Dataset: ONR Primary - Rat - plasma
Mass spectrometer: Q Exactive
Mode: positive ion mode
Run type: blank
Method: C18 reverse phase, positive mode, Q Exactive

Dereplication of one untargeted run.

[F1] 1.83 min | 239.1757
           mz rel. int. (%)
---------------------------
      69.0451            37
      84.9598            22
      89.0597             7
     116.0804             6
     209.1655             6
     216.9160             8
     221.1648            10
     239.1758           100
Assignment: Ion C13H23N2O2+, likely [M+H]+ of C13H22N2O2; structure open. (p = 0.95).
Candidates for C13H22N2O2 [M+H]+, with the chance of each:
48% 10-imidazol-1-yldecanoic acid, O=C(O)CCCCCCCCCn1ccnc1
5% 8-imidazol-1-yl-8-methylnonanoic acid, CC(C)(CCCCCCC(=O)O)n1ccnc1
47% something else
Assigned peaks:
69.0451 C3H5N2+
209.1655 C12H21N2O+ (CH2O lost)
221.1648 C13H21N2O+ (H2O lost)
239.1758 C13H23N2O2+ precursor

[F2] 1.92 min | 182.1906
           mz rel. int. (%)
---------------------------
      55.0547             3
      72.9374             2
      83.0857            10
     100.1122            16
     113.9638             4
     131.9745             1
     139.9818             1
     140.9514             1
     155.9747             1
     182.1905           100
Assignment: The ion is C12H24N+. Class: Organonitrogen compounds. (p = 1.00).
Assigned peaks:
55.0547 C4H7+
83.0857 C6H11+ (C6H13N lost)
100.1122 C6H14N+ (C6H10 lost)
182.1905 C12H24N+ precursor

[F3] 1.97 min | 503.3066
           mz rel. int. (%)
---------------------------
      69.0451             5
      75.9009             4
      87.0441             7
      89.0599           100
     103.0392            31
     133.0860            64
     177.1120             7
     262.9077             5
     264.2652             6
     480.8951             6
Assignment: Best structure, with high confidence: undecaethylene glycol, OCCOCCOCCOCCOCCOCCOCCOCCOCCOCCOCCO (C22H46O12, [M+H]+). Class: Organooxygen compounds. (p = 0.96).
Candidates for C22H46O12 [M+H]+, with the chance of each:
96% undecaethylene glycol, OCCOCCOCCOCCOCCOCCOCCOCCOCCOCCOCCO
4% something else
Assigned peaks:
87.0441 C4H7O2+
89.0599 C4H9O2+
103.0392 C4H7O3+
133.0860 C6H13O3+
177.1120 C8H17O4+

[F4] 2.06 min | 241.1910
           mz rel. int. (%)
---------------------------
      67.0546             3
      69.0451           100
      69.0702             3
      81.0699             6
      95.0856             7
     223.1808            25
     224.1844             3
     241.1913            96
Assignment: The ion is C13H25N2O2+. (p = 0.98).
Assigned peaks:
69.0451 C3H5N2+
81.0699 C6H9+
95.0856 C7H11+
223.1808 C13H23N2O+ (H2O lost)
241.1913 C13H25N2O2+ precursor

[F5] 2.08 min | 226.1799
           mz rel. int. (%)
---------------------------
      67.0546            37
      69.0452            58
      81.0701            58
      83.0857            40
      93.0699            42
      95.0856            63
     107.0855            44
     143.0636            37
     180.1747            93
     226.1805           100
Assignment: The ion is C13H24NO2+. (p = 1.00).
Assigned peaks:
67.0546 C5H7+
81.0701 C6H9+
83.0857 C6H11+
93.0699 C7H9+
95.0856 C7H11+
107.0855 C8H11+
180.1747 C12H22N+ (CH2O2 lost)
226.1805 C13H24NO2+ precursor

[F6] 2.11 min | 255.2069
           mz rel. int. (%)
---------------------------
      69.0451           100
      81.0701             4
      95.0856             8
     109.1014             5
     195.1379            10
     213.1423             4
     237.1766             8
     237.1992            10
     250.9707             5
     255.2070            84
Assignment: The ion is C14H27N2O2+. (p = 0.98).
Assigned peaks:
69.0451 C3H5N2+
81.0701 C6H9+
95.0856 C7H11+
109.1014 C8H13+
195.1379 C12H19O2+ (C2H8N2 lost)
255.2070 C14H27N2O2+ precursor

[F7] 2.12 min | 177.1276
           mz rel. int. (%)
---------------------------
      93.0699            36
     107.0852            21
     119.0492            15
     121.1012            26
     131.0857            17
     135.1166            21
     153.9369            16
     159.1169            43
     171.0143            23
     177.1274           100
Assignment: The ion is C12H17O+. (p = 1.00).
Assigned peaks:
93.0699 C7H9+ (C5H8O lost)
107.0852 C8H11+ (C4H6O lost)
119.0492 C8H7O+ (C4H10 lost)
121.1012 C9H13+ (C3H4O lost)
131.0857 C10H11+ (C2H6O lost)
135.1166 C10H15+ (C2H2O lost)
159.1169 C12H15+ (H2O lost)
177.1274 C12H17O+ precursor

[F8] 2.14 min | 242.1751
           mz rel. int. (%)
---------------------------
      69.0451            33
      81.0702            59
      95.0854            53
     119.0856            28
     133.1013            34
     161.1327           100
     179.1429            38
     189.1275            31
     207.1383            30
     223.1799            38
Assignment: The ion is C13H24NO3+. (p = 1.00).
Assigned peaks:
81.0702 C6H9+
95.0854 C7H11+
119.0856 C9H11+
133.1013 C10H13+
161.1327 C12H17+ (CH7NO3 lost)
179.1429 C12H19O+ (CH5NO2 lost)
189.1275 C13H17O+ (2 H2O + NH3 lost)
207.1383 C13H19O2+ (H2O + NH3 lost)

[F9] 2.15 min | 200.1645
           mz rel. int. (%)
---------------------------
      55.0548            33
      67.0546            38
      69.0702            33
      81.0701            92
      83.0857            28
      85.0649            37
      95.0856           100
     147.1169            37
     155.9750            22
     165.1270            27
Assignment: The ion is C11H22NO2+. (p = 0.98).
Assigned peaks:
55.0548 C4H7+
67.0546 C5H7+
69.0702 C5H9+
81.0701 C6H9+
83.0857 C6H11+
85.0649 C5H9O+
95.0856 C7H11+
147.1169 C11H15+ (2 H2O + NH3 lost)
165.1270 C11H17O+ (H2O + NH3 lost)

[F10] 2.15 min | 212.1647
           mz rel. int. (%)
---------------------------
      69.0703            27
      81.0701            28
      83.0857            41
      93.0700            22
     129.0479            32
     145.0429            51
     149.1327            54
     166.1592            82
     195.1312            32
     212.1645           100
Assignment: The ion is C12H22NO2+. (p = 1.00).
Candidates, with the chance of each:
16% azacyclotridecane-2,13-dione, O=C1CCCCCCCCCCC(=O)N1 as [M+H]+
9% 12-amino-12-oxododecanoic acid, NC(=O)CCCCCCCCCCC(=O)O as [M+H-H2O]+ (in silico)
75% something else
Assigned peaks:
69.0703 C5H9+
81.0701 C6H9+
83.0857 C6H11+
93.0700 C7H9+
149.1327 C11H17+ (CH5NO2 lost)
166.1592 C11H20N+ (CH2O2 lost)
212.1645 C12H22NO2+ precursor

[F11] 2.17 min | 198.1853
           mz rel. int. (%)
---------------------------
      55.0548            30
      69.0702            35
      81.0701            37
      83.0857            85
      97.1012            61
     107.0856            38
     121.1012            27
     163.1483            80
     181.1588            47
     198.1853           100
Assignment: The ion is C12H24NO+. (p = 1.00).
Assigned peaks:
55.0548 C4H7+
69.0702 C5H9+
81.0701 C6H9+
83.0857 C6H11+
97.1012 C7H13+
107.0856 C8H11+ (C4H13NO lost)
121.1012 C9H13+ (C3H11NO lost)
163.1483 C12H19+ (H2O + NH3 lost)
181.1588 C12H21O+ (NH3 lost)
198.1853 C12H24NO+ precursor

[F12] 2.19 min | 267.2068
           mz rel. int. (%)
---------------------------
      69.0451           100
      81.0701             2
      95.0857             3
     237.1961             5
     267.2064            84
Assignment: Ion C15H27N2O2+, likely [M+H]+ of C15H26N2O2; structure open. (p = 0.95).
Candidates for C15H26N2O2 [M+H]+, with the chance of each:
41% 12-imidazol-1-yldodecanoic acid, O=C(O)CCCCCCCCCCCn1ccnc1
59% something else
Assigned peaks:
69.0451 C3H5N2+
237.1961 C14H25N2O+ (CH2O lost)
267.2064 C15H27N2O2+ precursor

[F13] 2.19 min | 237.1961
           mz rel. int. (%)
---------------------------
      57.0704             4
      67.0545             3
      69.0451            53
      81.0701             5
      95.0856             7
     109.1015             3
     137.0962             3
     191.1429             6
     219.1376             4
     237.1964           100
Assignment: Ion C14H25N2O+, likely [M+H]+ of C14H24N2O; structure open. (p = 0.90).
Assigned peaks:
57.0704 C4H9+
67.0545 C5H7+
69.0451 C3H5N2+
81.0701 C6H9+
95.0856 C7H11+
109.1015 C8H13+
137.0962 C9H13O+
191.1429 C13H19O+ (CH6N2 lost)
237.1964 C14H25N2O+ precursor

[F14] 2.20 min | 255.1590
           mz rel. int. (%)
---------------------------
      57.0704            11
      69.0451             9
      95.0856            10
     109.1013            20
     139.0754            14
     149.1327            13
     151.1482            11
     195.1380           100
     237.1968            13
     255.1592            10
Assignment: The ion is C14H23O4+. (p = 0.99).
Assigned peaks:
57.0704 C4H9+
95.0856 C7H11+
109.1013 C8H13+
139.0754 C8H11O2+
149.1327 C11H17+
151.1482 C11H19+
195.1380 C12H19O2+ (C2H4O2 lost)
255.1592 C14H23O4+ precursor

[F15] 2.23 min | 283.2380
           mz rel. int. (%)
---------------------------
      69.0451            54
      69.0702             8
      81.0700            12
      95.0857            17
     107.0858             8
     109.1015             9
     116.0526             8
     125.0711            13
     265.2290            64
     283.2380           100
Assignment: The ion is C16H31N2O2+. (p = 0.98).
Assigned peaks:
69.0451 C3H5N2+
69.0702 C5H9+
81.0700 C6H9+
95.0857 C7H11+
107.0858 C8H11+
109.1015 C8H13+
125.0711 C6H9N2O+
265.2290 C16H29N2O+ (H2O lost)
283.2380 C16H31N2O2+ precursor

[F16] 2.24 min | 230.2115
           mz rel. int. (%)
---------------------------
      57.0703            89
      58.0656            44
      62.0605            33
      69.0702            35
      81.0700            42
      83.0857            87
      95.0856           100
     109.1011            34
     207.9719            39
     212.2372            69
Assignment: The ion is C13H28NO2+. (p = 0.98).
Assigned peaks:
57.0703 C4H9+
58.0656 C3H8N+
62.0605 C2H8NO+
69.0702 C5H9+
81.0700 C6H9+
83.0857 C6H11+
95.0856 C7H11+
109.1011 C8H13+

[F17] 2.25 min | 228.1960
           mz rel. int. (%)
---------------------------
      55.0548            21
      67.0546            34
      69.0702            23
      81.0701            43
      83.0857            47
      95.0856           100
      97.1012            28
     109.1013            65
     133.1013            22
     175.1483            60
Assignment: The ion is C13H26NO2+. Class: Fatty Acyls. (p = 1.00).
Assigned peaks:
55.0548 C4H7+
67.0546 C5H7+
69.0702 C5H9+
81.0701 C6H9+
83.0857 C6H11+
95.0856 C7H11+
97.1012 C7H13+
109.1013 C8H13+
133.1013 C10H13+ (C3H13NO2 lost)
175.1483 C13H19+ (2 H2O + NH3 lost)

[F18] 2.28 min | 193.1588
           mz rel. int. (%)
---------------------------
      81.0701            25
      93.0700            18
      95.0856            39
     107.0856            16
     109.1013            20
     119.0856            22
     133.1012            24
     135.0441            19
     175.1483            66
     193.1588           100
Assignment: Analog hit: 12-Hydroxy lauric acid | O=C(O)CCCCCCCCCCCO | [M+H-2H2O]+ | delta +12.0000 | +C. 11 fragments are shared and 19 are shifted. Ion formula C13H21O+. Treat the relationship as a lead only.
Assigned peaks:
81.0701 C6H9+
93.0700 C7H9+
95.0856 C7H11+ (C6H10O lost)
107.0856 C8H11+ (C5H10O lost)
109.1013 C8H13+ (C5H8O lost)
119.0856 C9H11+ (C4H10O lost)
133.1012 C10H13+ (C3H8O lost)
175.1483 C13H19+ (H2O lost)
193.1588 C13H21O+ precursor

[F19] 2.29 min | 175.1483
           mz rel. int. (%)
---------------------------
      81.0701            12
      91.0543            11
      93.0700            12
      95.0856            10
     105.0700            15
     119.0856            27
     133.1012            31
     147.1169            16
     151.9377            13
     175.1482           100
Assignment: The ion is C13H19+. May be an in-source fragment. (p = 1.00).
Assigned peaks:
81.0701 C6H9+ (C7H10 lost)
91.0543 C7H7+ (C6H12 lost)
93.0700 C7H9+ (C6H10 lost)
95.0856 C7H11+ (C6H8 lost)
105.0700 C8H9+ (C5H10 lost)
119.0856 C9H11+ (C4H8 lost)
133.1012 C10H13+ (C3H6 lost)
147.1169 C11H15+ (C2H4 lost)
175.1482 C13H19+ precursor

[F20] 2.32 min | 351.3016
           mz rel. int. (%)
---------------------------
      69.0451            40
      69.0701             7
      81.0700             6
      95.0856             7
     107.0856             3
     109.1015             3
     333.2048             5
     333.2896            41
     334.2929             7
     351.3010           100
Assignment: Ion C21H39N2O2+, likely [M+H]+ of C21H38N2O2; structure open. (p = 0.76).
Assigned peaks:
69.0451 C3H5N2+
69.0701 C5H9+
81.0700 C6H9+
95.0856 C7H11+
107.0856 C8H11+
109.1015 C8H13+
333.2896 C21H37N2O+ (H2O lost)
351.3010 C21H39N2O2+ precursor

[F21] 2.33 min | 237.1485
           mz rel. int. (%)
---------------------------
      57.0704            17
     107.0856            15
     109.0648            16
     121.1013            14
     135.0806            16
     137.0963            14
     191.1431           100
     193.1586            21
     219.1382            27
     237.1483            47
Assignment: Ion C14H21O3+, likely [M+H]+ of C14H20O3; structure open. (p = 0.90).
Assigned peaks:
57.0704 C4H9+
107.0856 C8H11+
109.0648 C7H9O+
121.1013 C9H13+
135.0806 C9H11O+
137.0963 C9H13O+
191.1431 C13H19O+ (CH2O2 lost)
193.1586 C13H21O+ (CO2 lost)
219.1382 C14H19O2+ (H2O lost)
237.1483 C14H21O3+ precursor

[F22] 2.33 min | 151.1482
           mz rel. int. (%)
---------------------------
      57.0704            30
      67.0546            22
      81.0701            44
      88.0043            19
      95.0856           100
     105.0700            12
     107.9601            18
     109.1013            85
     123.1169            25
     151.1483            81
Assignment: The ion is C11H19+. (p = 1.00).
Assigned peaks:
57.0704 C4H9+ (C7H10 lost)
67.0546 C5H7+ (C6H12 lost)
81.0701 C6H9+ (C5H10 lost)
95.0856 C7H11+ (C4H8 lost)
109.1013 C8H13+ (C3H6 lost)
123.1169 C9H15+ (C2H4 lost)
151.1483 C11H19+ precursor

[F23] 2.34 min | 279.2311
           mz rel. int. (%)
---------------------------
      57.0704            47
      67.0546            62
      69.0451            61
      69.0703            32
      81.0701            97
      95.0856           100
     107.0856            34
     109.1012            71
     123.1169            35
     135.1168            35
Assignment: No annotation.

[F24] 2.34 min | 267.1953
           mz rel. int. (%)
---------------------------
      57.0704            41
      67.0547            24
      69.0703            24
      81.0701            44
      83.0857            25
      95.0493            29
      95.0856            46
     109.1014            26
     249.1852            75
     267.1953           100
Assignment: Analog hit: FA 18:3;O | [M+H]+ | delta -28.0313 | -C2H4. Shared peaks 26, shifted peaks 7. That gives C16H26O3 ([M+H]+). Suggests C2H4 fewer (chain two carbons shorter). The formula is firmer than the structure.
Assigned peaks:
57.0704 C4H9+
67.0547 C5H7+
69.0703 C5H9+
81.0701 C6H9+
83.0857 C6H11+
95.0493 C6H7O+
95.0856 C7H11+
109.1014 C8H13+
249.1852 C16H25O2+ (H2O lost)
267.1953 C16H27O3+ precursor

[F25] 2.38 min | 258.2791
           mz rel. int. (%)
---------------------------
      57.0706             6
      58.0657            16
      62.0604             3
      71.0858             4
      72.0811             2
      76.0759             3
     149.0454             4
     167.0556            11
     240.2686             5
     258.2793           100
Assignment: The ion is C16H36NO+. (p = 0.98).
Assigned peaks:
57.0706 C4H9+
58.0657 C3H8N+
62.0604 C2H8NO+
71.0858 C5H11+
72.0811 C4H10N+
76.0759 C3H10NO+
240.2686 C16H34N+ (H2O lost)
258.2793 C16H36NO+ precursor

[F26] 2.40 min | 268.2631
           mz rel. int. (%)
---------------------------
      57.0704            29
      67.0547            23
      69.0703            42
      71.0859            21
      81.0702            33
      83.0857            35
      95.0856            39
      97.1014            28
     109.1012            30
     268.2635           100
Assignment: The ion is C17H34NO+. (p = 0.99).
Assigned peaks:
57.0704 C4H9+
67.0547 C5H7+
69.0703 C5H9+
71.0859 C5H11+
81.0702 C6H9+
83.0857 C6H11+
95.0856 C7H11+
97.1014 C7H13+
109.1012 C8H13+
268.2635 C17H34NO+ precursor

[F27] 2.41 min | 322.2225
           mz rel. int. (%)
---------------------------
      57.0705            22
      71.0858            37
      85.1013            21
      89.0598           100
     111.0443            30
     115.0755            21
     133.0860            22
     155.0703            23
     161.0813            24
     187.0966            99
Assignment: The ion is C15H32NO6+. This ion alone may not settle the call. (p = 0.93).
Assigned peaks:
57.0705 C4H9+
71.0858 C5H11+
85.1013 C6H13+
89.0598 C4H9O2+
111.0443 C6H7O2+
115.0755 C6H11O2+
133.0860 C6H13O3+
155.0703 C8H11O3+
161.0813 C7H13O4+

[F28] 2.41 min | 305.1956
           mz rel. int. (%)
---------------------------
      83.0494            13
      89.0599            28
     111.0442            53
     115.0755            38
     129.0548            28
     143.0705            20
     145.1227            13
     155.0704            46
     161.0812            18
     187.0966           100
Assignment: Ion C15H29O6+, likely [M+H]+ of C15H28O6; structure open. Class: Fatty Acyls. (p = 0.97).
Assigned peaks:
83.0494 C5H7O+
89.0599 C4H9O2+
111.0442 C6H7O2+
115.0755 C6H11O2+
129.0548 C6H9O3+
143.0705 C7H11O3+
145.1227 C8H17O2+
155.0704 C8H11O3+
161.0812 C7H13O4+
187.0966 C9H15O4+

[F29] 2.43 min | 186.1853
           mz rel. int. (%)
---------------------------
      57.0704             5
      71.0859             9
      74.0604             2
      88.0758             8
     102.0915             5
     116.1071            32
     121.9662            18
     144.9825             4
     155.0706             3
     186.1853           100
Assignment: Ion C11H24NO+, likely [M+H]+ of C11H23NO; structure open. (p = 0.90).
Candidates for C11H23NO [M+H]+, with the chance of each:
10% CCC(C)CNC(=O)C(C)C(C)C (in silico)
6% N-[(2S)-2-methylbutyl]hexanamide, CCCCCC(=O)NCC(C)CC
6% 3-methyl-N-(2-methylbutyl)pentanamide, CCC(C)CNC(=O)CC(C)CC
4% N-pentylhexanamide, CCCCCNC(=O)CCCCC
74% something else
Assigned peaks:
57.0704 C4H9+
71.0859 C5H11+
74.0604 C3H8NO+
88.0758 C4H10NO+ (C7H14 lost)
102.0915 C5H12NO+ (C6H12 lost)
116.1071 C6H14NO+ (C5H10 lost)
186.1853 C11H24NO+ precursor

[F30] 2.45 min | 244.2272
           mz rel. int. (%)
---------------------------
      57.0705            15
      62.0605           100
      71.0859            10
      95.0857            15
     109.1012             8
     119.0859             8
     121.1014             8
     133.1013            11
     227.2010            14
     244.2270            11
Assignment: [M+H]+ of NAE 12:0, C14H29NO2 (rule-based lipid annotation). The spectrum gives chain length, not branching or attachment site.
Assigned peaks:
57.0705 C4H9+
62.0605 C2H8NO+
71.0859 C5H11+
95.0857 C7H11+
109.1012 C8H13+
119.0859 C9H11+
121.1014 C9H13+
133.1013 C10H13+
227.2010 C14H27O2+ (NH3 lost)
244.2270 C14H30NO2+ precursor
